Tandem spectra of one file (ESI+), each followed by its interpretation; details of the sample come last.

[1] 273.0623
104.0505 11 C7H6N+
131.0609 10 C8H7N2+
202.0612 100 C10H8N3O2+ loss of C2HNO2
203.0637 12
228.0414 48 C11H6N3O3+ loss of CH3NO
229.0443 11
230.0555 10 C11H8N3O3+ loss of HNCO
246.0511 89 C11H8N3O4+ loss of HCN
247.0544 10
273.0626 34 C12H9N4O4+ precursor
Ion C12H9N4O4+, likely [M+H]+ of C12H8N4O4; structure open. Class: Pteridines and derivatives. Estimated probability 0.97. It comes off at 1.9 min.
Possible structures for C12H8N4O4 [M+H]+ (probability): 10-methyl-2,4-dioxobenzo[g]pteridine-7-carboxylic acid, Cn1c2nc(=O)[nH]c(=O)c-2nc2cc(C(=O)O)ccc21 25% | 7-methyl-2,4-dioxo-1H-benzo[g]pteridine-8-carboxylic acid, Cc1cc2nc3c(=O)[nH]c(=O)[nH]c3nc2cc1C(=O)O 18% | 8-methyl-2,4-dioxo-1H-benzo[g]pteridine-7-carboxylic acid, Cc1cc2nc3[nH]c(=O)[nH]c(=O)c3nc2cc1C(=O)O 11% | 4-(2,6-dioxo-3,5-dihydropurin-8-yl)benzoic acid, O=C1NC(=O)C2N=C(c3ccc(C(=O)O)cc3)N=C2N1 5% | not listed 41%

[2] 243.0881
103.0544 14 C8H7+
130.0643 10 C9H8N+
145.0772 30 C9H9N2+ loss of C3H2N2O2
170.0712 30 C10H8N3+ loss of C2H3NO2
172.0870 100 C10H10N3+ loss of C2HNO2
173.0912 10
198.0661 64 C11H8N3O+ loss of CH3NO
200.0824 10 C11H10N3O+ loss of HNCO
216.0770 60 C11H10N3O2+ loss of HCN
243.0869 30 C12H11N4O2+ precursor
Level 2: lumichrome | C12H10N4O2 | [M+H]+ | Cc1cc2nc3nc(O)nc(O)c3nc2cc1C. Class: Pteridines and derivatives. It comes off at 2.1 min.

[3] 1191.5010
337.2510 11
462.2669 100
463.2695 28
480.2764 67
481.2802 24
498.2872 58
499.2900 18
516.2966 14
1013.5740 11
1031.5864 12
Unassigned. It comes off at 2.1 min.

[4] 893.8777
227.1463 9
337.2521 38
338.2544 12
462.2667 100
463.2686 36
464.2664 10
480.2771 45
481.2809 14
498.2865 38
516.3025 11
No annotation. It comes off at 2.2 min.

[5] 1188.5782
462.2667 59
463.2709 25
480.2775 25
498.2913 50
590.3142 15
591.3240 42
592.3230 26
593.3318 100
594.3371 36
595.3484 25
Unknown. It comes off at 2.2 min.

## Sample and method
Organism: Mus musculus
Mass spectrometer: impact
Material: feces
Genotype: ApoE knockout
Data set: ApoE-Knockout Mice Hypoxia Antibiotics
Keywords: Fecal, Mouse, Hypoxia
